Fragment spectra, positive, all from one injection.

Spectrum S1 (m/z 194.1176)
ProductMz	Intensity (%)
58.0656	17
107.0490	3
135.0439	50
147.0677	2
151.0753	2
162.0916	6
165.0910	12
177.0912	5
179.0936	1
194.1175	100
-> The ion is C11H16NO2+. Elutes at 150 s.
Fragment ions: 58.0656 = C3H8N+; 107.0490 = C7H7O+ (loss of C4H9NO); 135.0439 = C8H7O2+ (loss of C3H9N); 162.0916 = C10H12NO+ (loss of CH4O); 165.0910 = C10H13O2+ (loss of CH3N); 177.0912 = C11H13O2+ (loss of NH3); 194.1175 = C11H16NO2+ precursor

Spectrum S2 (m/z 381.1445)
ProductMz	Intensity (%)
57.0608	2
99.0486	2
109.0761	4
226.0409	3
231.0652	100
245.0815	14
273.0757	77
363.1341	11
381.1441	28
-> Ion C21H21N2O5+, likely [M+H]+ of C21H20N2O5; structure open. Elutes at 123 s.
Fragment ions: 109.0761 = C6H9N2+; 231.0652 = C13H11O4+; 245.0815 = C14H13O4+; 273.0757 = C15H13O5+; 363.1341 = C21H19N2O4+ (loss of H2O); 381.1441 = C21H21N2O5+ precursor

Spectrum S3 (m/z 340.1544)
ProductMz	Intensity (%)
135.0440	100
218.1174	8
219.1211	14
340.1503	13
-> The ion is C20H22NO4+. Elutes at 146 s.
Fragment ions: 135.0440 = C8H7O2+; 218.1174 = C13H16NO2+; 340.1503 = C20H22NO4+ precursor

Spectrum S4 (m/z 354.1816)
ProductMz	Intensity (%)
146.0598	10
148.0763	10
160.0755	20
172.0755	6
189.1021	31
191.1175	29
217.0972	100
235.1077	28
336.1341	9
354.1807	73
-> C20H23N3O3, [M+H]+: CCOc1ccc(NC(=O)N2CC3CC(C2)c2cccc(=O)n2C3)cc1 or an isomer (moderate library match). Elutes at 138 s.
Fragment ions: 146.0598 = C9H8NO+; 148.0763 = C9H10NO+; 160.0755 = C10H10NO+; 172.0755 = C11H10NO+; 189.1021 = C11H13N2O+; 191.1175 = C11H15N2O+; 217.0972 = C12H13N2O2+; 235.1077 = C12H15N2O3+; 354.1807 = C20H24N3O3+ precursor

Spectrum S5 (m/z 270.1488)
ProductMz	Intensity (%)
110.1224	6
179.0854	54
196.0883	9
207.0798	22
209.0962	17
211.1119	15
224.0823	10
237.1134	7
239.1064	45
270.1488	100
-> The ion is C17H20NO2+. Elutes at 122 s.
Fragment ions: 179.0854 = C14H11+ (loss of C3H9NO2); 196.0883 = C14H12O+•; 207.0798 = C15H11O+ (loss of C2H9NO); 209.0962 = C15H13O+ (loss of C2H7NO); 211.1119 = C15H15O+ (loss of C2H5NO); 224.0823 = C15H12O2+•; 239.1064 = C16H15O2+ (loss of CH5N); 270.1488 = C17H20NO2+ precursor

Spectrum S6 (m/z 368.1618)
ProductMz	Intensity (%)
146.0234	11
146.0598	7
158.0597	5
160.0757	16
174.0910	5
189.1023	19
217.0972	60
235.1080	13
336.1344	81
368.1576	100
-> [M+H]+ of C20H21N3O4; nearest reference COC(=O)c1ccccc1NC(=O)N1CC2CC(C1)c1cccc(=O)n1C2, or a close isomer. The isomer COC(=O)c1cccc(NC(=O)N2CC3CC(C2)c2cccc(=O)n2C3)c1 fits about as well. Elutes at 129 s.
Fragment ions: 146.0598 = C9H8NO+; 158.0597 = C10H8NO+; 160.0757 = C10H10NO+; 174.0910 = C11H12NO+; 189.1023 = C11H13N2O+; 217.0972 = C12H13N2O2+; 235.1080 = C12H15N2O3+; 336.1344 = C19H18N3O3+ (loss of CH4O); 368.1576 = C20H22N3O4+ precursor

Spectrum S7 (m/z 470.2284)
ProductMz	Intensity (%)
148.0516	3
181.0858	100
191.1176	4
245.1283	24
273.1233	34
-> C25H31N3O6, [M+H]+, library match (level 2). SMILES COc1cc(CNC(=O)CCC(=O)N2CC3CC(C2)c2cccc(=O)n2C3)cc(OC)c1OC Stereochemistry is not determined. Elutes at 141 s.
Fragment ions: 181.0858 = C10H13O3+ (*Cc1cc(OC)c(OC)c(OC)c1); 191.1176 = C11H15N2O+ (*N1CC2CC(C1)c1cccc(=O)n1C2); 245.1283 = C14H17N2O2+ (*CCC(=O)N1CC2CC(C1)c1cccc(=O)n1C2); 273.1233 = C15H17N2O3+ (*C(=O)CCC(=O)N1CC2CC(C1)c1cccc(=O)n1C2)

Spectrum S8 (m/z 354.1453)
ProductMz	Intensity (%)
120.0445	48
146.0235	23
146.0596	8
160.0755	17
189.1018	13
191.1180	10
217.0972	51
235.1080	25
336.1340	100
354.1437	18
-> Formula C19H19N3O4, ion [M+H]+. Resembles 2-{[(1S,9S)-6-oxo-7,11-diazatricyclo[7.3.1.0,2,7]trideca-2,4-diene-11-carbonyl]amino}benzoic acid (O=C(O)c1ccccc1NC(=O)N1CC2CC(C1)c1cccc(=O)n1C2) but not peak for peak; possibly an isomer. Ambiguous: O=C(O)c1cccc(NC(=O)N2CC3CC(C2)c2cccc(=O)n2C3)c1 fits too. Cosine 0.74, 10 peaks. Elutes at 124 s.
Fragment ions: 120.0445 = C7H6NO+; 146.0596 = C9H8NO+; 160.0755 = C10H10NO+; 189.1018 = C11H13N2O+; 191.1180 = C11H15N2O+; 217.0972 = C12H13N2O2+; 235.1080 = C12H15N2O3+; 336.1340 = C19H18N3O3+ (loss of H2O); 354.1437 = C19H20N3O4+ precursor

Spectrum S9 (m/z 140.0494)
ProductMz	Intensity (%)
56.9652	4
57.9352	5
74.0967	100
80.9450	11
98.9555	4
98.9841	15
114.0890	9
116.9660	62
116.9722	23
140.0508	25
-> No confident match or formula. Elutes at 130 s.

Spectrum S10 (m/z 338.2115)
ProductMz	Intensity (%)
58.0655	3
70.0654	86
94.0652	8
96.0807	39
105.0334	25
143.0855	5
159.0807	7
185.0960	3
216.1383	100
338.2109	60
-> [M+H]+ of C22H27NO2. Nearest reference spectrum lobeline, CN1C(CC(=O)c2ccccc2)CCCC1CC(O)c1ccccc1; the fit is partial, so an isomer is as likely. Elutes at 123 s.
Fragment ions: 70.0654 = C4H8N+; 94.0652 = C6H8N+; 96.0807 = C6H10N+; 105.0334 = C7H5O+; 143.0855 = C11H11+; 216.1383 = C14H18NO+; 338.2109 = C22H28NO2+ precursor

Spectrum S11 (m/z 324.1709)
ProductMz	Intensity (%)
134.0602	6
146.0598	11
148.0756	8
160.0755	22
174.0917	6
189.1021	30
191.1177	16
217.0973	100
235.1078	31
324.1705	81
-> [M+H]+ of C19H21N3O2: Cc1cccc(NC(=O)N2CC3CC(C2)c2cccc(=O)n2C3)c1, or an isomer much like it. Elutes at 136 s.
Possible structures for C19H21N3O2 [M+H]+ (probability): 14% Cc1cccc(NC(=O)N2CC3CC(C2)c2cccc(=O)n2C3)c1; 7% Cc1ccc(NC(=O)N2CC3CC(C2)c2cccc(=O)n2C3)cc1 (in silico); 5% Cc1ccccc1NC(=O)N1CC2CC(C1)c1cccc(=O)n1C2 (in silico); 74% something else
Fragment ions: 134.0602 = C8H8NO+; 146.0598 = C9H8NO+; 148.0756 = C9H10NO+; 160.0755 = C10H10NO+; 174.0917 = C11H12NO+; 189.1021 = C11H13N2O+; 191.1177 = C11H15N2O+; 217.0973 = C12H13N2O2+; 324.1705 = C19H22N3O2+ precursor

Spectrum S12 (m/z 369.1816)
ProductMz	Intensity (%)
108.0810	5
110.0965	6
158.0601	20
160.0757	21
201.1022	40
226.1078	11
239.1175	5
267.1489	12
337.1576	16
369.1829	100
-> [M+H]+ of C21H24N2O4. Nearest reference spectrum Mitraphylline, COC(=O)C1=COC(C)C2CN3CCC4(C(=O)Nc5ccccc54)C3CC12; the fit is partial, so an isomer is as likely. Elutes at 136 s.
Fragment ions: 108.0810 = C7H10N+; 110.0965 = C7H12N+; 158.0601 = C10H8NO+; 160.0757 = C10H10NO+; 201.1022 = C12H13N2O+; 239.1175 = C15H15N2O+; 267.1489 = C17H19N2O+; 369.1829 = C21H25N2O4+ precursor

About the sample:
Instrument: Q Exactive
Preparation in this study: Natural product library mixture, with and without UV exposure, analysed by LC-MS on a Q Exactive.
Study design: A mixture of natural products from an NIH library was exposed to UV light and compared with the unexposed mixture. Acetonitrile solvent blanks were run alongside. The aim is to track photochemical transformation of the compounds.
Material: natural products mixture
Treatment: UV light exposure
Title: NIH Natural products mixture exposed to UV light
